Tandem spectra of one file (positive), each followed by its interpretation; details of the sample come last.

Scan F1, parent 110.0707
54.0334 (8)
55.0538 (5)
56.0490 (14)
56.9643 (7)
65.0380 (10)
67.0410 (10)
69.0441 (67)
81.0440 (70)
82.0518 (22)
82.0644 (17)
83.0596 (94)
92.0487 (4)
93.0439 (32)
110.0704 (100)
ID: Composition C5H8N3+; not identified further. Possibly formed in the source. (p = 1.00). Observed at 1.7 min.
Fragment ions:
- 54.0334: C3H4N+ (loss of C2H4N2)
- 55.0538: C4H7+ (loss of CHN3)
- 56.0490: C3H6N+ (loss of C2H2N2)
- 69.0441: C3H5N2+ (loss of C2H3N)
- 81.0440: C4H5N2+ (loss of CH3N)
- 83.0596: C4H7N2+ (loss of HCN)
- 93.0439: C5H5N2+ (loss of NH3)
- 110.0704: precursor

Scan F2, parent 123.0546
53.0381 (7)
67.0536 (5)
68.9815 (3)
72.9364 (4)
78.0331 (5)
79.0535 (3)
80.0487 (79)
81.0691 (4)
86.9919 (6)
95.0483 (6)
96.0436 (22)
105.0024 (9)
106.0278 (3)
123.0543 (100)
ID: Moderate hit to Nicotinamide, NC(=O)c1cccnc1; C6H6N2O as [M+H]+. The formula is firmer than the structure. The spectrum does not separate it from Isonicotinamide (NC(=O)c1ccncc1). (Organoheterocyclic compounds / Pyridines and derivatives). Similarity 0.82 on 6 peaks. Observed at 1.6 min.
Fragment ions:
- 53.0381: C4H5+ (loss of C2H2N2O)
- 78.0331: C5H4N+ (loss of CH3NO)
- 80.0487: C5H6N+ (loss of HNCO)
- 96.0436: C5H6NO+ (loss of HCN)
- 106.0278: C6H4NO+ (loss of NH3)
- 123.0543: precursor

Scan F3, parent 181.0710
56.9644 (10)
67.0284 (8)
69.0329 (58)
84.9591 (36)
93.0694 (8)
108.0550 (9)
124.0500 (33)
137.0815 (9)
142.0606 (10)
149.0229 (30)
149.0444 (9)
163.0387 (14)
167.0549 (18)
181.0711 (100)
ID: Likely formula C7H8N4O2 ([M+H]+, ion C7H9N4O2+). (p = 0.95). Observed at 1.7 min.
Fragment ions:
- 67.0284: C3H3N2+
- 69.0329: C4H5O+
- 108.0550: C5H6N3+ (loss of C2H3NO2)
- 124.0500: C5H6N3O+ (loss of C2H3NO)
- 137.0815: C6H9N4+ (loss of CO2)
- 142.0606: C5H8N3O2+ (loss of C2HN)
- 149.0444: C6H5N4O+ (loss of CH4O)
- 167.0549: C6H7N4O2+ (loss of CH2)
- 181.0711: precursor

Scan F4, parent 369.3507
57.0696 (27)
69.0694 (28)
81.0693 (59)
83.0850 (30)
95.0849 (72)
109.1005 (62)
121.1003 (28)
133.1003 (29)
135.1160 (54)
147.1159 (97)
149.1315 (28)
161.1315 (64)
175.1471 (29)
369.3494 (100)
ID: Composition C27H45+; not identified further. Likely class: Steroids and steroid derivatives. (p = 1.00). Observed at 1.7 min.
Fragment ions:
- 57.0696: C4H9+
- 69.0694: C5H9+
- 81.0693: C6H9+
- 83.0850: C6H11+
- 95.0849: C7H11+
- 109.1005: C8H13+
- 121.1003: C9H13+
- 133.1003: C10H13+
- 135.1160: C10H15+
- 147.1159: C11H15+
- 149.1315: C11H17+
- 161.1315: C12H17+
- 175.1471: C13H19+
- 369.3494: precursor

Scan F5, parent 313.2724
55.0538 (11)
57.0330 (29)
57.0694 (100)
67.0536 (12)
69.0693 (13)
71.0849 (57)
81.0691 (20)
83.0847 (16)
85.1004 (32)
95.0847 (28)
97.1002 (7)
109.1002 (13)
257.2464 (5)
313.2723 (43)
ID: [M+H-H2O]+ of MG 16:0, C19H38O4. (p = 0.92). Observed at 1.7 min.
Fragment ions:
- 55.0538: C4H7+
- 57.0330: C3H5O+
- 57.0694: C4H9+
- 67.0536: C5H7+
- 69.0693: C5H9+
- 71.0849: C5H11+
- 81.0691: C6H9+
- 83.0847: C6H11+
- 85.1004: C6H13+
- 95.0847: C7H11+
- 97.1002: C7H13+
- 109.1002: C8H13+
- 257.2464: C16H33O2+ (loss of C3H4O)
- 313.2723: precursor

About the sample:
Sample origin: Homo sapiens
Instrument: Orbitrap Fusion Lumos
Sample metadata: method: C18 HSS T3, positive mode; material: plasma (NIST RM 8231 suite); group: suite 3 material A; extract: cold ethanol protein precipitation
Study: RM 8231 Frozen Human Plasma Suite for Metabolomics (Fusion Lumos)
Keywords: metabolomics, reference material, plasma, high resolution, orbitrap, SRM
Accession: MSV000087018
